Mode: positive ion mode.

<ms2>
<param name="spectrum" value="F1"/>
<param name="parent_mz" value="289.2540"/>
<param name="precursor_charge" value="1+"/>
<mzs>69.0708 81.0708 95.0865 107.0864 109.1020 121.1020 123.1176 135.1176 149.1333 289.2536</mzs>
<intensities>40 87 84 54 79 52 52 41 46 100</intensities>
<ann>"C5H9+" "C6H9+" "C7H11+" "C8H11+" "C8H13+" "" "" "" "" "precursor"</ann>
</ms2>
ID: [M+H-H2O]+ of FA 20:3, C20H34O2; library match, given at the level the spectrum supports. The chain is known only by its carbons and double bonds. Observed at 5.4 min.

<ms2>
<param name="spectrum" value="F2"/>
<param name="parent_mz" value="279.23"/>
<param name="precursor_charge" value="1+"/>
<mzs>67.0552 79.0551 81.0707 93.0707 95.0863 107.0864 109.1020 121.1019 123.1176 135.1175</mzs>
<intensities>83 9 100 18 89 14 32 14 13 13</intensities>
<ann>"C5H7+" "C6H7+" "C6H9+" "C7H9+" "C7H11+" "C8H11+" "C8H13+" "" "" ""</ann>
</ms2>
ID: [M+H-H2O]+ of FA 18:2;O, C18H32O3; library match, given at the level the spectrum supports. Belongs to fatty acid. Observed at 5.8 min.

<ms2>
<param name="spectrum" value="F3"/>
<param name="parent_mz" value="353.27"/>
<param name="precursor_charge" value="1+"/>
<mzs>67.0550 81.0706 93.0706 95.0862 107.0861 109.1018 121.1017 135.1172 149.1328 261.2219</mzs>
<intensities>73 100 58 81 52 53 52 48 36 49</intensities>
<ann>"C5H7+" "C6H9+" "C7H9+" "C7H11+" "C8H11+" "C8H13+" "" "" "" "C18H29O+ (C3H8O3 lost)"</ann>
</ms2>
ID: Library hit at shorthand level: MG 18:3 | C21H36O4 | [M+H]+. Observed at 5.2 min.

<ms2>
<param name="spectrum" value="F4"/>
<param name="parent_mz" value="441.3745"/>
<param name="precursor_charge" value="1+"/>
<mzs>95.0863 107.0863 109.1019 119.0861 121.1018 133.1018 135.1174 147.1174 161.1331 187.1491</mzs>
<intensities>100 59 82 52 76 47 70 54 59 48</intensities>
<ann>"C7H11+" "C8H11+" "C8H13+" "C9H11+" "" "" "" "" "" "C14H19+"</ann>
</ms2>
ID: Level 3: C30H48O2 | [M+H]+ | 22-Hydoxy-2-hopen-1-one or isomer | CC(C)(O)C1CCC2(C)C1CCC1(C)C2CCC2C3(C)C(=O)C=CC(C)(C)C3CCC21C The isomer Soyaspongenol C (CC1(C)C=CC2(C)CCC3(C)C(=CCC4C5(C)CCC(O)C(C)(CO)C5CCC43C)C2C1) fits about as well. Observed at 5.8 min.

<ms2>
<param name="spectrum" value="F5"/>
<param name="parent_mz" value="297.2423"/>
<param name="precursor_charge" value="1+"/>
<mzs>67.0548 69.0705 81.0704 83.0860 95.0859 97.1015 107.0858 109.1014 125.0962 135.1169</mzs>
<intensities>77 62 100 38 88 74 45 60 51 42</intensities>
<ann>"C5H7+" "C5H9+" "C6H9+" "C6H11+" "C7H11+" "C7H13+" "C8H11+" "C8H13+" "C8H13O+" ""</ann>
</ms2>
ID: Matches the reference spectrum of FA 18:2;O: C18H32O3, ion [M+H]+. Observed at 4.9 min.

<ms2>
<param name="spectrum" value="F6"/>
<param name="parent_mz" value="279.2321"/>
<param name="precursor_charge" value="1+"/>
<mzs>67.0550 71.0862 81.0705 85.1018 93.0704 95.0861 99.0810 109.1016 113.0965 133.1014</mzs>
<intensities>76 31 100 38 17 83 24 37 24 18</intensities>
<ann>"C5H7+" "C5H11+" "C6H9+" "C6H13+" "C7H9+" "C7H11+" "C6H11O+" "C8H13+" "C7H13O+" ""</ann>
</ms2>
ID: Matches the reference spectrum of FA 18:2;O: C18H32O3, ion [M+H-H2O]+. Only the carbons, unsaturation and extra oxygens of the chain are known. Observed at 4.8 min.

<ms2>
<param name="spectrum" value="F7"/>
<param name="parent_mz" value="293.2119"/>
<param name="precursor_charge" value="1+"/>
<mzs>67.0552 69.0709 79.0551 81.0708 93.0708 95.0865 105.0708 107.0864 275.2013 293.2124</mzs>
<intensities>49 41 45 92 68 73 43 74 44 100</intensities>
<ann>"C5H7+" "C5H9+" "C6H7+" "C6H9+" "C7H9+" "C7H11+" "C8H9+" "C8H11+" "C18H27O2+ (H2O lost)" "precursor"</ann>
</ms2>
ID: FA 18:3;O2, C18H30O4, [M+H-H2O]+ (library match). Observed at 5.4 min.

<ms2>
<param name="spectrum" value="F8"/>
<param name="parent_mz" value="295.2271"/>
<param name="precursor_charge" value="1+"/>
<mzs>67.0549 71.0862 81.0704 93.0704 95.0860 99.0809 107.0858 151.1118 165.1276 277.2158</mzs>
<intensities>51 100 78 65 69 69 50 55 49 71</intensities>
<ann>"C5H7+" "C5H11+" "C6H9+" "C7H9+" "C7H11+" "C6H11O+" "C8H11+" "C10H15O+" "C11H17O+" "C18H29O2+ (H2O lost)"</ann>
</ms2>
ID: [M+H]+ of FA 18:3;O, C18H30O3; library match, given at the level the spectrum supports. Belongs to fatty acid. Observed at 5.3 min.

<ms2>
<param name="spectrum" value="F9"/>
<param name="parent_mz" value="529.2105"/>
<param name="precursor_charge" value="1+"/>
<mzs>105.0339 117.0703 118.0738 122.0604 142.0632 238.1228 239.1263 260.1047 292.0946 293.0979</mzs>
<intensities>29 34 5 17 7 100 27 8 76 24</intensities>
<ann>"C7H5O+" "C9H9+" "" "C7H8NO+" "" "C16H16NO+" "" "C16H15NNaO+" "C16H15NNaO3+" ""</ann>
</ms2>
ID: Formula C32H30N2O4, ion [M+Na]+. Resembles Asperphenamate (O=C(NC(COC(=O)C(Cc1ccccc1)NC(=O)c1ccccc1)Cc1ccccc1)c1ccccc1) but not peak for peak; possibly an isomer. Compound class: Organic acids and derivatives > Carboxylic acids and derivatives. Observed at 5.4 min.

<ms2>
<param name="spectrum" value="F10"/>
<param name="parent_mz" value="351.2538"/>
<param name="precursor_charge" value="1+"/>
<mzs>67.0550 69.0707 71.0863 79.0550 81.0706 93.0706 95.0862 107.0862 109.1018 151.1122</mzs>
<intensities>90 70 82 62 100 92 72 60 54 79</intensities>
<ann>"C5H7+" "C5H9+" "C5H11+" "C6H7+" "C6H9+" "C7H9+" "C7H11+" "C8H11+" "C8H13+" ""</ann>
</ms2>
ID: Level 3: C21H34O4 | [M+H]+ | 10-Gingerol or isomer | CCCCCCCCCC(O)CC(=O)CCc1ccc(O)c(OC)c1 Chain, branch and double-bond positions are not determined. Belongs to Phenols. Observed at 5.5 min.

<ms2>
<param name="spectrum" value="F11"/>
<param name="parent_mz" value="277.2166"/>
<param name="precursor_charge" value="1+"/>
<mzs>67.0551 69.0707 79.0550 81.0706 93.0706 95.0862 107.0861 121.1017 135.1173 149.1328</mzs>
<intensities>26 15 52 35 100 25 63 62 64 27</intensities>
<ann>"C5H7+" "C5H9+" "C6H7+" "C6H9+" "C7H9+" "C7H11+" "C8H11+" "" "" ""</ann>
</ms2>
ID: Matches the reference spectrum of FA 18:3;O: C18H30O3, ion [M+H-H2O]+. Only the carbons, unsaturation and extra oxygens of the chain are known. Observed at 5.4 min.

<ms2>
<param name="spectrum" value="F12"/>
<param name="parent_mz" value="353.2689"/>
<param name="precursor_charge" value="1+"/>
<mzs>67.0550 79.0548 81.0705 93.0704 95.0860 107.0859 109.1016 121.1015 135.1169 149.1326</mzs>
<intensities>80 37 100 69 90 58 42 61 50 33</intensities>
<ann>"C5H7+" "C6H7+" "C6H9+" "C7H9+" "C7H11+" "C8H11+" "C8H13+" "" "" ""</ann>
</ms2>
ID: [M+H]+ of MG 18:3, C21H36O4; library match, given at the level the spectrum supports. Belongs to monoacylglycerol. Observed at 5.3 min.

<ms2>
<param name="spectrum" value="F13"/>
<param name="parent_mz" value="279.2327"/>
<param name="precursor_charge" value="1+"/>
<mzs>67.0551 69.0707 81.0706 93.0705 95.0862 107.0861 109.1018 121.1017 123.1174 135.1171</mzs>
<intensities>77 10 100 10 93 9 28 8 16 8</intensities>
<ann>"C5H7+" "C5H9+" "C6H9+" "C7H9+" "C7H11+" "C8H11+" "C8H13+" "" "" ""</ann>
</ms2>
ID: [M+H]+ of FA 18:3, C18H30O2; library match, given at the level the spectrum supports. The chain is known only by its carbons and double bonds. Belongs to fatty acid. Observed at 5.7 min.

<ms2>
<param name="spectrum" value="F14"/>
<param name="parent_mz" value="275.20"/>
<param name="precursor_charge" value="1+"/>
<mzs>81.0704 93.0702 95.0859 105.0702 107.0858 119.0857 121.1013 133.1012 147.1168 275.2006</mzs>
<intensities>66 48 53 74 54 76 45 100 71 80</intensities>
<ann>"C6H9+" "C7H9+" "C7H11+" "C8H9+" "C8H11+" "C9H11+" "" "" "" "precursor"</ann>
</ms2>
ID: FA 18:4;O, C18H28O3, [M+H-H2O]+ (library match). Only the carbons, unsaturation and extra oxygens of the chain are known. Observed at 4.7 min.

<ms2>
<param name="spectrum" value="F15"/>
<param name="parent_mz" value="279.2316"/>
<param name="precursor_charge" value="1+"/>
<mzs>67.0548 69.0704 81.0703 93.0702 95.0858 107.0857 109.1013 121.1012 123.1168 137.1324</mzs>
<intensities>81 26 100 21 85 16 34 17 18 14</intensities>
<ann>"C5H7+" "C5H9+" "C6H9+" "C7H9+" "C7H11+" "C8H11+" "C8H13+" "" "" "C10H17+"</ann>
</ms2>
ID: C18H32O3, seen as [M+H-H2O]+: FA 18:2;O. Compound class: fatty acid. Observed at 5.0 min.

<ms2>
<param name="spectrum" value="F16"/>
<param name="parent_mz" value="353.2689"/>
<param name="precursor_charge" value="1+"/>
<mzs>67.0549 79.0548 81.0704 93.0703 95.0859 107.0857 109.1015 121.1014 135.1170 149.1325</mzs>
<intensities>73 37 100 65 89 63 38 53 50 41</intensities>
<ann>"C5H7+" "C6H7+" "C6H9+" "C7H9+" "C7H11+" "C8H11+" "C8H13+" "" "" ""</ann>
</ms2>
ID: MG 18:3, C21H36O4, [M+H]+ (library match). Observed at 5.4 min.

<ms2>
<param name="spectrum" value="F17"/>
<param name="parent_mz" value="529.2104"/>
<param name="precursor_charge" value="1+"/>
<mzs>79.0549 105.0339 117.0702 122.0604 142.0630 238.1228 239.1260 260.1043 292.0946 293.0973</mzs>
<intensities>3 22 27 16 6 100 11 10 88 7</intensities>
<ann>"" "C7H5O+" "C9H9+" "C7H8NO+" "" "C16H16NO+" "" "C16H15NNaO+" "C16H15NNaO3+" ""</ann>
</ms2>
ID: C32H30N2O4, [M+Na]+: Asperphenamate or an isomer (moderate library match). O=C(NC(COC(=O)C(Cc1ccccc1)NC(=O)c1ccccc1)Cc1ccccc1)c1ccccc1. Class: Organic acids and derivatives / Carboxylic acids and derivatives. Observed at 5.4 min.

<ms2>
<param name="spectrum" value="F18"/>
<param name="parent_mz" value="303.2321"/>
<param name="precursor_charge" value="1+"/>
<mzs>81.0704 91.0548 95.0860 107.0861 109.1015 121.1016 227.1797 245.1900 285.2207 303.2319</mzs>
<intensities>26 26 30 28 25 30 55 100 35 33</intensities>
<ann>"C6H9+" "C7H7+" "C7H11+" "C8H11+" "" "" "C17H23+ (C3H8O2 lost)" "C17H25O+ (C3H6O lost)" "C20H29O+ (H2O lost)" "precursor"</ann>
</ms2>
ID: Level 3: C20H30O2 | [M+H]+ | Mibolerone or isomer | C12CCC(C)(O)C1(C)CCC1C3CCC(=O)C=C3CC(C)C12. Belongs to Lipids and lipid-like molecules / Steroids and steroid derivatives. Observed at 5.3 min.

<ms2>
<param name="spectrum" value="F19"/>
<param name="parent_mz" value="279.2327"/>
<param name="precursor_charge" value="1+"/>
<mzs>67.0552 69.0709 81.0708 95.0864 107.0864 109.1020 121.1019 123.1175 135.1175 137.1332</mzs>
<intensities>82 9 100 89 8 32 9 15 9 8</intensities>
<ann>"C5H7+" "C5H9+" "C6H9+" "C7H11+" "C8H11+" "C8H13+" "" "" "" "C10H17+"</ann>
</ms2>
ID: [M+H]+ of FA 18:3, C18H30O2; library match, given at the level the spectrum supports. The chain is known only by its carbons and double bonds. (fatty acid). Observed at 5.7 min.

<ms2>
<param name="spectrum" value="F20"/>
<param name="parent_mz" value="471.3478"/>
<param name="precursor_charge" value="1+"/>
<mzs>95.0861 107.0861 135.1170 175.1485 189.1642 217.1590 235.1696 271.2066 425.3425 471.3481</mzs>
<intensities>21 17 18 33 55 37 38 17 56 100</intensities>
<ann>"C7H11+" "C8H11+" "" "C13H19+" "C14H21+" "C15H21O+" "C15H23O2+" "C19H27O+" "C29H45O2+ (CH2O2 lost)" "precursor"</ann>
</ms2>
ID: Level 3: C30H46O4 | [M+H]+ | enoxolone or isomer | CC1(C(=O)O)CCC2(C)CCC3(C)C(=CC(=O)C4C5(C)CCC(O)C(C)(C)C5CCC43C)C2C1 The isomer CC1(C(=O)O)CCC2(C)CCC3(C)C(=C2C1)CC(=O)C1C2(C)CCC(O)C(C)(C)C2CCC13C fits about as well. Observed at 5.8 min.

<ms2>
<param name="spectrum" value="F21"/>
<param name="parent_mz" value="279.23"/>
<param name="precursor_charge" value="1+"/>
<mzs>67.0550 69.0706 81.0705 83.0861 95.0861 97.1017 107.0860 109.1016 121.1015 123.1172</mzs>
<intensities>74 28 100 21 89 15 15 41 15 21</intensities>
<ann>"C5H7+" "C5H9+" "C6H9+" "C6H11+" "C7H11+" "C7H13+" "C8H11+" "C8H13+" "" ""</ann>
</ms2>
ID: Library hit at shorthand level: FA 18:2;O | C18H32O3 | [M+H-H2O]+. The places of the oxygens and of any double bond are not determined. Compound class: fatty acid. Observed at 5.5 min.

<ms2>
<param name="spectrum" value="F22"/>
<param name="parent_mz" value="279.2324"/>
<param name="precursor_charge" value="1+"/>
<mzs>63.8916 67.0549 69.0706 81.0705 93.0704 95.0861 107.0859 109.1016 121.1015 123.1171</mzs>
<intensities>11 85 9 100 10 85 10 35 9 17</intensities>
<ann>"" "C5H7+" "C5H9+" "C6H9+" "C7H9+" "C7H11+" "C8H11+" "C8H13+" "" ""</ann>
</ms2>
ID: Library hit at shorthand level: FA 18:3 | C18H30O2 | [M+H]+. Observed at 5.8 min.

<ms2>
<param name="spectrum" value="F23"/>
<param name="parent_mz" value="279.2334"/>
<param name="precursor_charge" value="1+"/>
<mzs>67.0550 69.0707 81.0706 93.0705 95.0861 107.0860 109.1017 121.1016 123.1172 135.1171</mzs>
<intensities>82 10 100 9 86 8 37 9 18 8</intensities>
<ann>"C5H7+" "C5H9+" "C6H9+" "C7H9+" "C7H11+" "C8H11+" "C8H13+" "" "" ""</ann>
</ms2>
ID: Lipid FA 18:3 (C18H30O2, [M+H]+), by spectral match. The chain is known only by its carbons and double bonds. Observed at 5.6 min.

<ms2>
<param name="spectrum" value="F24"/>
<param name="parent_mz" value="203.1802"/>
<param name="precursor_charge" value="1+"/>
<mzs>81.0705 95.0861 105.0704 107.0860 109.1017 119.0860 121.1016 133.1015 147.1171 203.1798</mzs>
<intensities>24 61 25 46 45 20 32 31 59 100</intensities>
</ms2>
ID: Unknown. Observed at 5.7 min.

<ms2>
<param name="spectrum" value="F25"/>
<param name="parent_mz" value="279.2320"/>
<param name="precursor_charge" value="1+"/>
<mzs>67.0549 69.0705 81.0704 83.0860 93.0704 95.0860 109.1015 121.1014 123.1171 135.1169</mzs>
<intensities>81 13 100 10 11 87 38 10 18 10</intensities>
<ann>"C5H7+" "C5H9+" "C6H9+" "C6H11+" "C7H9+" "C7H11+" "C8H13+" "" "" ""</ann>
</ms2>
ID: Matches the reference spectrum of FA 18:2;O: C18H32O3, ion [M+H-H2O]+. The places of the oxygens and of any double bond are not determined. Compound class: fatty acid. Observed at 5.6 min.

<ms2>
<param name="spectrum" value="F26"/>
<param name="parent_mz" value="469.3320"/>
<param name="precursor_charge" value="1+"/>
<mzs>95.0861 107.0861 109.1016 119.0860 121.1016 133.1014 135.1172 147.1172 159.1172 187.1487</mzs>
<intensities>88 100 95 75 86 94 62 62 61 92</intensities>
<ann>"C7H11+" "C8H11+" "C8H13+" "C9H11+" "" "" "" "" "" "C14H19+"</ann>
</ms2>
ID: C30H44O4, [M+H]+: CC1(C(=O)O)CCC2(C)CCC3(C)C(=C2C1)CC(=O)C1C2(C)CCC(=O)C(C)(C)C2CCC13C or an isomer (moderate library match). Observed at 5.2 min.

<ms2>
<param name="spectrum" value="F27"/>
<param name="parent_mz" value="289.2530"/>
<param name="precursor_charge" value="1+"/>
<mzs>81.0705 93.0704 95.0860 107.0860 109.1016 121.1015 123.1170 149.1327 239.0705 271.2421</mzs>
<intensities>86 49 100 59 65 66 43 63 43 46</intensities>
<ann>"C6H9+" "C7H9+" "C7H11+" "C8H11+" "C8H13+" "" "" "" "" "C20H31+ (H2O lost)"</ann>
</ms2>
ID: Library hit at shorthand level: FA 20:3 | C20H34O2 | [M+H-H2O]+. Compound class: fatty acid. Observed at 5.2 min.

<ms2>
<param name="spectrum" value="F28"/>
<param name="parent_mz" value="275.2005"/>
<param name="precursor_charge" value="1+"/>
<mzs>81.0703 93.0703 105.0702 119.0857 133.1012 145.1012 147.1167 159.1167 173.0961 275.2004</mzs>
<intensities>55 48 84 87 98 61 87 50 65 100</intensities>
<ann>"C6H9+" "C7H9+" "C8H9+" "C9H11+" "" "" "" "" "" "precursor"</ann>
</ms2>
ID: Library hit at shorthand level: FA 18:4;O | C18H28O3 | [M+H-H2O]+. Observed at 4.6 min.

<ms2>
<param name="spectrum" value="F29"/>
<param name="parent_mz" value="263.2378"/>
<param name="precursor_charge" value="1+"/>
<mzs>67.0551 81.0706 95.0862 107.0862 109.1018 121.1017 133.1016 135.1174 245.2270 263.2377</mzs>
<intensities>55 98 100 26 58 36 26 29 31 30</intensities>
<ann>"C5H7+" "C6H9+" "C7H11+" "C8H11+" "C8H13+" "" "" "" "" "precursor"</ann>
</ms2>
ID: Lipid FA 18:2 (C18H32O2, [M+H-H2O]+), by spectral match. Observed at 5.8 min.

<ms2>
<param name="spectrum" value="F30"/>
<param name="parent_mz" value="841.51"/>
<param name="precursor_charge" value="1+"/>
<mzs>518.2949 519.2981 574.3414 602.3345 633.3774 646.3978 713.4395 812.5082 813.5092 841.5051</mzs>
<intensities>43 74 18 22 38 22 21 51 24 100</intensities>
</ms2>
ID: No annotation. Observed at 5.0 min.

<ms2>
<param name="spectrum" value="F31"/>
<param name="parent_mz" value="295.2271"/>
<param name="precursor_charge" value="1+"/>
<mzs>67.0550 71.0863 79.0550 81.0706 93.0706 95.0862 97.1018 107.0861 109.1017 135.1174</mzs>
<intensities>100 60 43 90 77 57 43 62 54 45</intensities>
<ann>"C5H7+" "C5H11+" "C6H7+" "C6H9+" "C7H9+" "C7H11+" "C7H13+" "C8H11+" "C8H13+" ""</ann>
</ms2>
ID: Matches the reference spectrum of FA 18:3;O: C18H30O3, ion [M+H]+. Observed at 5.8 min.

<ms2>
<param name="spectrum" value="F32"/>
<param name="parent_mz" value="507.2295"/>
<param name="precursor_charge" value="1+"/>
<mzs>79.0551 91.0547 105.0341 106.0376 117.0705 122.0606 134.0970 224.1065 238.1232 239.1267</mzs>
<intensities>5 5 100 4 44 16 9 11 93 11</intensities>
<ann>"" "" "C7H5O+ benzoyl" "" "C9H9+" "C7H8NO+ (*NC(=O)c1ccccc1)" "C9H12N+" "C15H14NO+ (*C(Cc1ccccc1)NC(=O)c1ccccc1)" "C16H16NO+ (*CC(Cc1ccccc1)NC(=O)c1ccccc1)" ""</ann>
</ms2>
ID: Level 2: Asperphenamate | C32H30N2O4 | [M+H]+ | c1cccc(C(=O)NC(Cc2ccccc2)C(=O)OCC(Cc2ccccc2)NC(=O)c2ccccc2)c1. Compound class: Organic acids and derivatives / Carboxylic acids and derivatives. Observed at 5.4 min.

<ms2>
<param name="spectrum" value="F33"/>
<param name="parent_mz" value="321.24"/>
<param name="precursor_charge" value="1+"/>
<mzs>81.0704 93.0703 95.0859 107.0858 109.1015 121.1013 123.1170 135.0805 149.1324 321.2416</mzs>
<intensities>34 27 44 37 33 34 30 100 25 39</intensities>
<ann>"C6H9+" "C7H9+" "C7H11+" "C8H11+" "C8H13+" "" "" "C9H11O+" "" "precursor"</ann>
</ms2>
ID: Formula C20H32O3, ion [M+H]+. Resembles 5-(1,2,4a,5-tetramethyl-7-oxo-3,4,8,8a-tetrahydro-2H-naphthalen-1-yl)-3-methylpentanoic acid (CC1=CC(=O)CC2C1(C)CCC(C)C2(C)CCC(C)CC(=O)O) but not peak for peak; possibly an isomer. Observed at 4.8 min.

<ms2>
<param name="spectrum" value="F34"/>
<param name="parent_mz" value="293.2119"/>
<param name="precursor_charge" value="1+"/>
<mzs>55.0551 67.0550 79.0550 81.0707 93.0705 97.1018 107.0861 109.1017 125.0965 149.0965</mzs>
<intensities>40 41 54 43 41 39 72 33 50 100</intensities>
<ann>"C4H7+" "C5H7+" "C6H7+" "C6H9+" "C7H9+" "C7H13+" "C8H11+" "C8H13+" "C8H13O+" "C10H13O+"</ann>
</ms2>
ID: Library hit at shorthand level: FA 18:3;O2 | C18H30O4 | [M+H-H2O]+. The places of the oxygens and of any double bond are not determined. Class: fatty acid. Observed at 5.5 min.

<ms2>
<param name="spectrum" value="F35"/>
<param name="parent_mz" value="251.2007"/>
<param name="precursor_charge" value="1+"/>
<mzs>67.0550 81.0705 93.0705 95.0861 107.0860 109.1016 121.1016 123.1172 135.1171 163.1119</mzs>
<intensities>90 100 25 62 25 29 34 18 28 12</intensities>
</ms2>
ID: Unassigned. Observed at 5.1 min.

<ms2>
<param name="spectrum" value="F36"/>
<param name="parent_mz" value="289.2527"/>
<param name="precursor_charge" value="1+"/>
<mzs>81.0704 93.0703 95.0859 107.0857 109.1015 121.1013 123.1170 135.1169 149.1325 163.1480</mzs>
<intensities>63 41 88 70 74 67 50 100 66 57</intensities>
<ann>"C6H9+" "C7H9+" "C7H11+" "C8H11+" "C8H13+" "" "" "" "" "C12H19+"</ann>
</ms2>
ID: FA 20:3, C20H34O2, [M+H-H2O]+ (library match). Double-bond position and branching are not determined. Observed at 4.7 min.

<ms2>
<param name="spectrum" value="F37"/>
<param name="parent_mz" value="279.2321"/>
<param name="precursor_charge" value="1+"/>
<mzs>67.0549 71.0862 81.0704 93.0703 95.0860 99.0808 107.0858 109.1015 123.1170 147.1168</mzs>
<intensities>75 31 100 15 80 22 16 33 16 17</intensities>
<ann>"C5H7+" "C5H11+" "C6H9+" "C7H9+" "C7H11+" "C6H11O+" "C8H11+" "C8H13+" "" ""</ann>
</ms2>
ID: FA 18:2;O, C18H32O3, [M+H-H2O]+ (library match). Observed at 4.7 min.

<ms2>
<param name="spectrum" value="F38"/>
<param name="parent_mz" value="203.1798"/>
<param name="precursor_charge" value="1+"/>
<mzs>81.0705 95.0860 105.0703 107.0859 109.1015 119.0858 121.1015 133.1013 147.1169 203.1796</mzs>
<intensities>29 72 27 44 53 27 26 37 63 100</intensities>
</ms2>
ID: No confident match or formula. Observed at 5.7 min.

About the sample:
Sample origin: Euphorbiaceae
Acquired on: Q-Exactive Plus
Preparation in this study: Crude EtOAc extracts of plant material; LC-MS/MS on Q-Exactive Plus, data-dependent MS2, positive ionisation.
Method: Q-Exactive Plus, ddMS2, positive mode
Extract: ethyl acetate
Material: plant crude extract
Setting: New Caledonia
Dataset: New Caledonian Euphorbiaceae part2
Repository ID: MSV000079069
